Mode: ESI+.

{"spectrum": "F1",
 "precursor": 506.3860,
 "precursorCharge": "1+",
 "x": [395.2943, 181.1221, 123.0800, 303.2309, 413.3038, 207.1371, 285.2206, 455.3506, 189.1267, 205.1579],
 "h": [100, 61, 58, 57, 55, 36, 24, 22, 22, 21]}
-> C30H52NO5+; most likely C30H48O5 as [M+NH4]+. No structure assigned. (p = 0.99). Retention time: 6.6 min.
Annotated peaks: 413.3038 C27H41O3+; 395.2943 C27H39O2+; 303.2309 C20H31O2+; 285.2206 C20H29O+; 207.1371 C13H19O2+; 205.1579 C14H21O+; 189.1267 C13H17O+; 181.1221 C11H17O2+; 123.0800 C8H11O+

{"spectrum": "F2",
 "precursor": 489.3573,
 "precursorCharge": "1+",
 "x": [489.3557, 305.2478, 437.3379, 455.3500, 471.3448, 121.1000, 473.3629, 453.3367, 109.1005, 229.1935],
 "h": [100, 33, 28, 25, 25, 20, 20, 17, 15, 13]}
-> Ion formula C30H49O5+; adduct and structure open. (p = 0.91). Retention time: 6.7 min.
Annotated peaks: 489.3557 C30H49O5+ (precursor); 471.3448 C30H47O4+; 453.3367 C30H45O3+; 305.2478 C20H33O2+; 229.1935 C17H25+; 109.1005 C8H13+

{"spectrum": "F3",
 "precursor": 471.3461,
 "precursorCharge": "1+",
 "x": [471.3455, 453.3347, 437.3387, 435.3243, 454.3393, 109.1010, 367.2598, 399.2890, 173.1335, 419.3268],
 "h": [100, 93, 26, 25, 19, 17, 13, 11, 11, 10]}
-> Ion formula C30H47O4+; adduct and structure open. (p = 1.00). Retention time: 6.7 min.
Annotated peaks: 471.3455 C30H47O4+ (precursor); 453.3347 C30H45O3+; 435.3243 C30H43O2+; 399.2890 C26H39O3+; 367.2598 C25H35O2+; 173.1335 C13H17+; 109.1010 C8H13+

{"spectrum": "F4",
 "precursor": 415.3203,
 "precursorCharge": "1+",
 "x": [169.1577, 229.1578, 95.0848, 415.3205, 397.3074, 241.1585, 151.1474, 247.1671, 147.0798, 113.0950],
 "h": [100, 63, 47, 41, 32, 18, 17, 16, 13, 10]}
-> Tentative composition C27H43O3+. (p = 0.60). Retention time: 6.8 min.
Annotated peaks: 415.3205 C27H43O3+ (precursor); 397.3074 C27H41O2+; 247.1671 C16H23O2+; 241.1585 C17H21O+; 229.1578 C16H21O+; 169.1577 C11H21O+; 151.1474 C11H19+; 147.0798 C10H11O+; 113.0950 C7H13O+; 95.0848 C7H11+

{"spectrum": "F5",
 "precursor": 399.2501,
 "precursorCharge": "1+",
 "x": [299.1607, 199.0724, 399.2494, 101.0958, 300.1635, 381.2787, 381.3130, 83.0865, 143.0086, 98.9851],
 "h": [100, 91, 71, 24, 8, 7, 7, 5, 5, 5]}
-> Level 3: C18H39O7P | [M+H]+ | Tri(butoxyethyl)phosphate or isomer | CCCCOCCOP(=O)(OCCOCCCC)OCCOCCCC. Compound class: Organic acids and derivatives > Organic phosphoric acids and derivatives. Retention time: 6.9 min.
Annotated peaks: 399.2494 C18H40O7P+ (precursor); 299.1607 C12H28O6P+; 199.0724 C6H16O5P+; 143.0086 C2H8O5P+; 101.0958 C6H13O+; 98.9851 H4O4P+; 83.0865 C6H11+

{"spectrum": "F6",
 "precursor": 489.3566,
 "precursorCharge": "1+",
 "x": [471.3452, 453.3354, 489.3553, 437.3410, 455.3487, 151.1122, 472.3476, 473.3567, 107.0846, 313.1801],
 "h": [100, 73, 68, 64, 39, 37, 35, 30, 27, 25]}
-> Ion formula C30H49O5+; adduct and structure open. (p = 0.91). Retention time: 7.0 min.
Annotated peaks: 489.3553 C30H49O5+ (precursor); 471.3452 C30H47O4+; 453.3354 C30H45O3+; 151.1122 C10H15O+; 107.0846 C8H11+

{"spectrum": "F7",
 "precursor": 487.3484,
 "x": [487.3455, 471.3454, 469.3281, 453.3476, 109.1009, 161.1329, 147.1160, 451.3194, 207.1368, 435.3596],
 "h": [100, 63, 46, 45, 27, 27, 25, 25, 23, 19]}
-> Unknown. Retention time: 7.0 min.

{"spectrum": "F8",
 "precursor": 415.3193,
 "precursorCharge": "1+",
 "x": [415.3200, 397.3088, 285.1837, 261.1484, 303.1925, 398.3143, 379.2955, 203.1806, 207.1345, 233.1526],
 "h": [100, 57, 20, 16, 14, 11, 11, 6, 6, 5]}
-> Tentative composition C27H43O3+. (p = 0.69). Retention time: 7.1 min.
Annotated peaks: 415.3200 C27H43O3+ (precursor); 397.3088 C27H41O2+; 379.2955 C27H39O+; 303.1925 C19H27O3+; 285.1837 C19H25O2+; 261.1484 C16H21O3+; 233.1526 C15H21O2+; 203.1806 C15H23+

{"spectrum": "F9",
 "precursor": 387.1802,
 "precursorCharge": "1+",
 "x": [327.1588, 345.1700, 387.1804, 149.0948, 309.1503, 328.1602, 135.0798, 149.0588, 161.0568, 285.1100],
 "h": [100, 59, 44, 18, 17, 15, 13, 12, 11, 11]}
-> Ion formula C22H27O6+; adduct and structure open. (p = 0.96). Retention time: 7.2 min.
Annotated peaks: 387.1804 C22H27O6+ (precursor); 345.1700 C20H25O5+; 327.1588 C20H23O4+; 309.1503 C20H21O3+; 285.1100 C17H17O4+; 149.0948 C10H13O+; 149.0588 C9H9O2+; 135.0798 C9H11O+

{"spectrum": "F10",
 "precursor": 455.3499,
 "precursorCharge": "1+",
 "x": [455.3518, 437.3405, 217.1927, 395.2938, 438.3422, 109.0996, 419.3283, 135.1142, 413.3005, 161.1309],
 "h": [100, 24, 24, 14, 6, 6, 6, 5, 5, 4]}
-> Ion formula C30H47O3+; adduct and structure open. (p = 0.93). Retention time: 7.2 min.
Annotated peaks: 455.3518 C30H47O3+ (precursor); 437.3405 C30H45O2+; 419.3283 C30H43O+; 413.3005 C27H41O3+; 395.2938 C27H39O2+; 217.1927 C16H25+; 109.0996 C8H13+

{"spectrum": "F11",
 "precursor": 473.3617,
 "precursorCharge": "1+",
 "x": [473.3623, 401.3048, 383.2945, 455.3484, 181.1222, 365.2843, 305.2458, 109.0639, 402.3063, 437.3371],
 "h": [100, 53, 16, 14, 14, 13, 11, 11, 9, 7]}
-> Ion formula C30H49O4+; adduct and structure open. (p = 0.97). Retention time: 7.2 min.
Annotated peaks: 473.3623 C30H49O4+ (precursor); 455.3484 C30H47O3+; 437.3371 C30H45O2+; 401.3048 C26H41O3+; 383.2945 C26H39O2+; 305.2458 C20H33O2+; 181.1222 C11H17O2+; 109.0639 C7H9O+

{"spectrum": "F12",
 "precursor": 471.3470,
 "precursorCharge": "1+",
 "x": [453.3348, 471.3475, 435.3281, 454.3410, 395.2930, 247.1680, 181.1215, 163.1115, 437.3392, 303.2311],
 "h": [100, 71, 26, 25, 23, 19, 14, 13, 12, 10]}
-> Ion formula C30H47O4+; adduct and structure open. (p = 0.99). Retention time: 7.4 min.
Annotated peaks: 471.3475 C30H47O4+ (precursor); 453.3348 C30H45O3+; 435.3281 C30H43O2+; 395.2930 C27H39O2+; 303.2311 C20H31O2+; 247.1680 C16H23O2+; 181.1215 C11H17O2+; 163.1115 C11H15O+

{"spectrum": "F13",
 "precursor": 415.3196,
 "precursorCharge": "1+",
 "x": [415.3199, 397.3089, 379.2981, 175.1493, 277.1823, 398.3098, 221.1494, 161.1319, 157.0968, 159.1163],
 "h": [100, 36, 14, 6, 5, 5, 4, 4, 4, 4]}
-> C27H43O3+; most likely C27H42O3 as [M+H]+. No structure assigned. (p = 0.82). Retention time: 7.4 min.
Annotated peaks: 415.3199 C27H43O3+ (precursor); 397.3089 C27H41O2+; 379.2981 C27H39O+; 277.1823 C17H25O3+; 175.1493 C13H19+; 159.1163 C12H15+

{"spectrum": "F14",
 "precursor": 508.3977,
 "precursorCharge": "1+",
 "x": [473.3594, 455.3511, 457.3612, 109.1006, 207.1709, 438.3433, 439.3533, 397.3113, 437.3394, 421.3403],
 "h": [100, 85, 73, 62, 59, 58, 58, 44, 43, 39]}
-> C30H54NO5+; most likely C30H50O5 as [M+NH4]+. No structure assigned. (p = 0.95). Retention time: 7.4 min.
Annotated peaks: 473.3594 C30H49O4+; 455.3511 C30H47O3+; 437.3394 C30H45O2+; 397.3113 C27H41O2+; 109.1006 C8H13+

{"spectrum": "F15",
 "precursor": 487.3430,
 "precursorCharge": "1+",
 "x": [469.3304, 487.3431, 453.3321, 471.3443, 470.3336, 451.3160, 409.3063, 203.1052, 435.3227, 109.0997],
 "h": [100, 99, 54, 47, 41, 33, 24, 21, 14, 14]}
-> Ion formula C30H47O5+; adduct and structure open. (p = 0.91). Retention time: 7.5 min.
Annotated peaks: 487.3431 C30H47O5+ (precursor); 469.3304 C30H45O4+; 451.3160 C30H43O3+; 409.3063 C28H41O2+; 203.1052 C13H15O2+; 109.0997 C8H13+

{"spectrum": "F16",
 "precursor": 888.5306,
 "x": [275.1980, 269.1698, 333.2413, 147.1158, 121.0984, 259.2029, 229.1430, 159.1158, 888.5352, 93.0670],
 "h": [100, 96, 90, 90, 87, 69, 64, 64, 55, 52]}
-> Not annotated. Retention time: 7.6 min.

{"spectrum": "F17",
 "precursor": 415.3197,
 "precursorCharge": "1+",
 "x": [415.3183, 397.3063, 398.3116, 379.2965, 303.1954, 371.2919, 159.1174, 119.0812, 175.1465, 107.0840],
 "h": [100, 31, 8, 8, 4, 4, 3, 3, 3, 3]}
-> Ion formula C27H43O3+; adduct and structure open. (p = 0.98). Retention time: 7.6 min.
Annotated peaks: 415.3183 C27H43O3+ (precursor); 397.3063 C27H41O2+; 379.2965 C27H39O+; 371.2919 C25H39O2+; 303.1954 C19H27O3+; 175.1465 C13H19+; 159.1174 C12H15+; 107.0840 C8H11+

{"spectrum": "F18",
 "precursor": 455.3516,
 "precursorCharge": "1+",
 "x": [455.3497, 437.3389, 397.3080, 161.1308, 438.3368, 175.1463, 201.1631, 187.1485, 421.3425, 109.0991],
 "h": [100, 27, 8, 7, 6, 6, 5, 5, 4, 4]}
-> Ion formula C30H47O3+; adduct and structure open. (p = 0.95). Retention time: 7.7 min.
Annotated peaks: 455.3497 C30H47O3+ (precursor); 437.3389 C30H45O2+; 397.3080 C27H41O2+; 201.1631 C15H21+; 187.1485 C14H19+; 175.1463 C13H19+; 109.0991 C8H13+

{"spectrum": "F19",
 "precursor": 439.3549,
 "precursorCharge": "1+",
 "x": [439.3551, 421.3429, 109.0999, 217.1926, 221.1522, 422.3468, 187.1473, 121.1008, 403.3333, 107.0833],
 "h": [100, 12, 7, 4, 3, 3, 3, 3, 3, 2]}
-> Ion formula C30H47O2+; adduct and structure open. Class: Prenol lipids. (p = 1.00). Retention time: 7.7 min.
Annotated peaks: 439.3551 C30H47O2+ (precursor); 421.3429 C30H45O+; 403.3333 C30H43+; 221.1522 C14H21O2+; 217.1926 C16H25+; 187.1473 C14H19+; 109.0999 C8H13+

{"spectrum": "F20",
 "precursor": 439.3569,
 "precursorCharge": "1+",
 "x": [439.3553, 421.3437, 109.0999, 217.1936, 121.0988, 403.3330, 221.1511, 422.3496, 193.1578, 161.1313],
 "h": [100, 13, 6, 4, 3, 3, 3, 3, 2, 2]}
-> Ion formula C30H47O2+; adduct and structure open. Class: Prenol lipids. (p = 1.00). Retention time: 7.7 min.
Annotated peaks: 439.3553 C30H47O2+ (precursor); 421.3437 C30H45O+; 403.3330 C30H43+; 221.1511 C14H21O2+; 217.1936 C16H25+; 193.1578 C13H21O+; 109.0999 C8H13+

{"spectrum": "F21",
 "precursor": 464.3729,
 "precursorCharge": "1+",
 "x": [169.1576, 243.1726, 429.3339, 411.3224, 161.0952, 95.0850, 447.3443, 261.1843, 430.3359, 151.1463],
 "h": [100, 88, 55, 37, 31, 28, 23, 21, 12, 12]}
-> Tentative composition C28H50NO4+. (p = 0.84). Retention time: 7.8 min.
Annotated peaks: 447.3443 C28H47O4+; 429.3339 C28H45O3+; 411.3224 C28H43O2+; 261.1843 C17H25O2+; 243.1726 C17H23O+; 169.1576 C11H21O+; 161.0952 C11H13O+; 151.1463 C11H19+; 95.0850 C7H11+

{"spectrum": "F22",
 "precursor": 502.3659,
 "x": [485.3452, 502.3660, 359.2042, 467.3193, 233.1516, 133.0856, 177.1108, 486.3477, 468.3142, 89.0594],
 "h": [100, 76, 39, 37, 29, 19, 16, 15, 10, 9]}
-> Not annotated. Retention time: 7.9 min.

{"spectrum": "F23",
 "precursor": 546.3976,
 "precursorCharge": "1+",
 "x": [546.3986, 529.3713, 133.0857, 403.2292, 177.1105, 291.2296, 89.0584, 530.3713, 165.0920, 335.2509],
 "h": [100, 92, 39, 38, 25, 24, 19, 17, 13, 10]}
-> C29H56NO8+; most likely C29H52O8 as [M+NH4]+. No structure assigned. Class: Benzene and substituted derivatives. (p = 0.95). Retention time: 8.0 min.
Annotated peaks: 546.3986 C29H56NO8+ (precursor); 530.3713 C28H52NO8+; 529.3713 C29H53O8+; 403.2292 C20H35O8+; 291.2296 C19H31O2+; 165.0920 C10H13O2+
Possible structures for C29H52O8 [M+NH4]+ (probability): CCCCCCC(C)(C)c1ccc(OCCOCCOCCOCCOCCOCCOCCO)cc1, p=20%; CCCCCCCCCc1ccc(OCCOCCOCCOCCOCCOCCOCCO)cc1, p=15%; CCC(C)CCC(CC)c1ccc(OCCOCCOCCOCCOCCOCCOCCO)cc1, p=5%; CC(C)CCCCCCc1ccc(OCCOCCOCCOCCOCCOCCOCCO)cc1, p=4%; not listed, p=56%

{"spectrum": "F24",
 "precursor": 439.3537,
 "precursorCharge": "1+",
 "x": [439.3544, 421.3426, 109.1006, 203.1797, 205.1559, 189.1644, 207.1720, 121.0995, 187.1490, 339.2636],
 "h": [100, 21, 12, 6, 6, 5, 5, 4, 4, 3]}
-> Ion formula C30H47O2+; adduct and structure open. Class: Prenol lipids. (p = 1.00). Retention time: 8.1 min.
Annotated peaks: 439.3544 C30H47O2+ (precursor); 421.3426 C30H45O+; 339.2636 C24H35O+; 207.1720 C14H23O+; 205.1559 C14H21O+; 203.1797 C15H23+; 189.1644 C14H21+; 187.1490 C14H19+; 109.1006 C8H13+

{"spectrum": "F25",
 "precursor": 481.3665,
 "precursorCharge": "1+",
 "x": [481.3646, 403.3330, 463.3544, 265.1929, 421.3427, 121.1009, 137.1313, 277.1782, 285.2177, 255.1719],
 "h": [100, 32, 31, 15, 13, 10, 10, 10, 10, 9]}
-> Ion formula C32H49O3+; adduct and structure open. (p = 0.97). Retention time: 8.2 min.
Annotated peaks: 481.3646 C32H49O3+ (precursor); 463.3544 C32H47O2+; 421.3427 C30H45O+; 403.3330 C30H43+; 285.2177 C20H29O+; 277.1782 C17H25O3+; 265.1929 C20H25+; 255.1719 C18H23O+; 137.1313 C10H17+

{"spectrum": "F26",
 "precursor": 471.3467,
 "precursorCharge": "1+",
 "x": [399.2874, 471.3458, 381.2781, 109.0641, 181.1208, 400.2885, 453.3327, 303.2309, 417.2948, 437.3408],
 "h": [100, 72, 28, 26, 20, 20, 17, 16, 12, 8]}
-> Ion formula C30H47O4+; adduct and structure open. (p = 0.99). Retention time: 8.2 min.
Annotated peaks: 471.3458 C30H47O4+ (precursor); 453.3327 C30H45O3+; 417.2948 C26H41O4+; 399.2874 C26H39O3+; 381.2781 C26H37O2+; 303.2309 C20H31O2+; 181.1208 C11H17O2+; 109.0641 C7H9O+

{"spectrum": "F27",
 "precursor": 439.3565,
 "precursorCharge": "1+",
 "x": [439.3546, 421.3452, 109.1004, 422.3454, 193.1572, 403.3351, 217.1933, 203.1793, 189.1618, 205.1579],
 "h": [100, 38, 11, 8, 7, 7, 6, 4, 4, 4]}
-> Ion formula C30H47O2+; adduct and structure open. Class: Prenol lipids. (p = 1.00). Retention time: 8.2 min.
Annotated peaks: 439.3546 C30H47O2+ (precursor); 421.3452 C30H45O+; 403.3351 C30H43+; 217.1933 C16H25+; 205.1579 C14H21O+; 203.1793 C15H23+; 193.1572 C13H21O+; 189.1618 C14H21+; 109.1004 C8H13+

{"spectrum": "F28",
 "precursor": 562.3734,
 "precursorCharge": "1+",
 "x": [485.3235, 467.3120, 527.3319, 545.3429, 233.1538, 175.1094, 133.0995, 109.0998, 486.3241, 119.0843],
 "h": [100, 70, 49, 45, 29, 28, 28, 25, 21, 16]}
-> C32H52NO7+; most likely C32H48O7 as [M+NH4]+. No structure assigned. (p = 0.91). Retention time: 8.3 min.
Annotated peaks: 545.3429 C32H49O7+; 527.3319 C32H47O6+; 485.3235 C30H45O5+; 467.3120 C30H43O4+; 233.1538 C15H21O2+; 175.1094 C12H15O+; 119.0843 C9H11+; 109.0998 C8H13+

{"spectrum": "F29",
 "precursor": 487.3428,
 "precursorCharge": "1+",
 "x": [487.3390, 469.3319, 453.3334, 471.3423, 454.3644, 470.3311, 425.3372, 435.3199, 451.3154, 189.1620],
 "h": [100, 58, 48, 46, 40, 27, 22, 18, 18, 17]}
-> Ion formula C30H47O5+; adduct and structure open. (p = 0.91). Retention time: 8.3 min.
Annotated peaks: 487.3390 C30H47O5+ (precursor); 469.3319 C30H45O4+; 451.3154 C30H43O3+; 425.3372 C29H45O2+; 189.1620 C14H21+

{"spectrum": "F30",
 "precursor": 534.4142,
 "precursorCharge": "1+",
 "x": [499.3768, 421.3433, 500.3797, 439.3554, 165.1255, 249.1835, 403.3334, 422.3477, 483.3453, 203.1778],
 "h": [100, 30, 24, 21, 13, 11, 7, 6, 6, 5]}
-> C32H56NO5+; most likely C32H52O5 as [M+NH4]+. No structure assigned. (p = 0.90). Retention time: 8.3 min.
Annotated peaks: 499.3768 C32H51O4+; 439.3554 C30H47O2+; 421.3433 C30H45O+; 403.3334 C30H43+; 249.1835 C16H25O2+; 203.1778 C15H23+; 165.1255 C11H17O+

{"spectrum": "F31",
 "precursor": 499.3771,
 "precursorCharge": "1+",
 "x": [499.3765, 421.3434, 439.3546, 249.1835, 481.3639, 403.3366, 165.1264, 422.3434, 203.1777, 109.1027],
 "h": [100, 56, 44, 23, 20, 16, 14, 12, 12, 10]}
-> Ion formula C32H51O4+; adduct and structure open. (p = 0.98). Retention time: 8.3 min.
Annotated peaks: 499.3765 C32H51O4+ (precursor); 481.3639 C32H49O3+; 439.3546 C30H47O2+; 421.3434 C30H45O+; 403.3366 C30H43+; 249.1835 C16H25O2+; 203.1777 C15H23+; 165.1264 C11H17O+; 109.1027 C8H13+

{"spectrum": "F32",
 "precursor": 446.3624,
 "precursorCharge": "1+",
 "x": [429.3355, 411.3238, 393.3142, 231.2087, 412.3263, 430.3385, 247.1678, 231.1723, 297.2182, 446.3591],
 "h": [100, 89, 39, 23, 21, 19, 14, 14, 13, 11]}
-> Ion formula C28H48NO3+; adduct and structure open. (p = 1.00). Retention time: 8.3 min.
Annotated peaks: 446.3591 C28H48NO3+ (precursor); 429.3355 C28H45O3+; 411.3238 C28H43O2+; 393.3142 C28H41O+; 247.1678 C16H23O2+; 231.2087 C17H27+; 231.1723 C16H23O+

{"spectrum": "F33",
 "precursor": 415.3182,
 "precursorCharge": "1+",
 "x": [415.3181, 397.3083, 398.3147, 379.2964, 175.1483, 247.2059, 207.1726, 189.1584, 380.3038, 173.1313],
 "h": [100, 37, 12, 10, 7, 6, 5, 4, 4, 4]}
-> C27H43O3+; most likely C27H42O3 as [M+H]+. No structure assigned. (p = 0.83). Retention time: 8.4 min.
Annotated peaks: 415.3181 C27H43O3+ (precursor); 397.3083 C27H41O2+; 379.2964 C27H39O+; 247.2059 C17H27O+; 207.1726 C14H23O+; 175.1483 C13H19+; 173.1313 C13H17+

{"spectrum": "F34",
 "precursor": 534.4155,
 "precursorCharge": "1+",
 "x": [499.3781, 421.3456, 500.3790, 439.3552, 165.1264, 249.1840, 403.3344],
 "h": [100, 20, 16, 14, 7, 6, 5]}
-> C32H56NO5+; most likely C32H52O5 as [M+NH4]+. No structure assigned. (p = 0.92). Retention time: 8.4 min.
Annotated peaks: 499.3781 C32H51O4+; 439.3552 C30H47O2+; 421.3456 C30H45O+; 403.3344 C30H43+; 249.1840 C16H25O2+; 165.1264 C11H17O+

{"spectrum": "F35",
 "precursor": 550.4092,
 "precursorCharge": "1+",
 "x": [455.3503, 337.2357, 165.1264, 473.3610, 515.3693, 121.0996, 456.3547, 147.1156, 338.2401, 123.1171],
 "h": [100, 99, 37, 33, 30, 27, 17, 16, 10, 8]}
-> C32H56NO6+; most likely C32H52O6 as [M+NH4]+. No structure assigned. (p = 0.92). Retention time: 8.4 min.
Annotated peaks: 515.3693 C32H51O5+; 473.3610 C30H49O4+; 455.3503 C30H47O3+; 337.2357 C20H33O4+; 165.1264 C11H17O+; 147.1156 C11H15+; 123.1171 C9H15+

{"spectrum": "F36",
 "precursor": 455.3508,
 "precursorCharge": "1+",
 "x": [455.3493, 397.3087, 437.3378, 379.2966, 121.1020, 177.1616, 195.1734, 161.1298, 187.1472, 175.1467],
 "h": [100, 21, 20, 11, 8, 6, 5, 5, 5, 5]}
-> Ion formula C30H47O3+; adduct and structure open. (p = 1.00). Retention time: 8.5 min.
Annotated peaks: 455.3493 C30H47O3+ (precursor); 437.3378 C30H45O2+; 397.3087 C27H41O2+; 379.2966 C27H39O+; 195.1734 C13H23O+; 187.1472 C14H19+; 177.1616 C13H21+; 175.1467 C13H19+

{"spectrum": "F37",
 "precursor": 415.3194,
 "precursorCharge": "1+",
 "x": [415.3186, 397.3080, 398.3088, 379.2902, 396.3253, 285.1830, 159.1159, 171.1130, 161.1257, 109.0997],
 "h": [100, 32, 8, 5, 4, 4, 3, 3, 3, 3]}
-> Ion formula C27H43O3+; adduct and structure open. (p = 0.94). Retention time: 8.5 min.
Annotated peaks: 415.3186 C27H43O3+ (precursor); 397.3080 C27H41O2+; 285.1830 C19H25O2+; 159.1159 C12H15+; 109.0997 C8H13+

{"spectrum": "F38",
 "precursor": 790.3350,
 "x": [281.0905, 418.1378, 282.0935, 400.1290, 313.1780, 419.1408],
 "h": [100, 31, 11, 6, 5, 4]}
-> No confident match or formula. Retention time: 8.5 min.

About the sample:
Source: Euphorbia milii
MS platform: Maxis II q-TOF
Study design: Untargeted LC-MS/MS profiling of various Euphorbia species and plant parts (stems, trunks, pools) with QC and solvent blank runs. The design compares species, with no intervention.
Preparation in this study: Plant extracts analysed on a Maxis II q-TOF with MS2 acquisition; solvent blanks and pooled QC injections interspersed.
Data set: Various plant parts
Tags: Euphorbia, LC-MS
Accession: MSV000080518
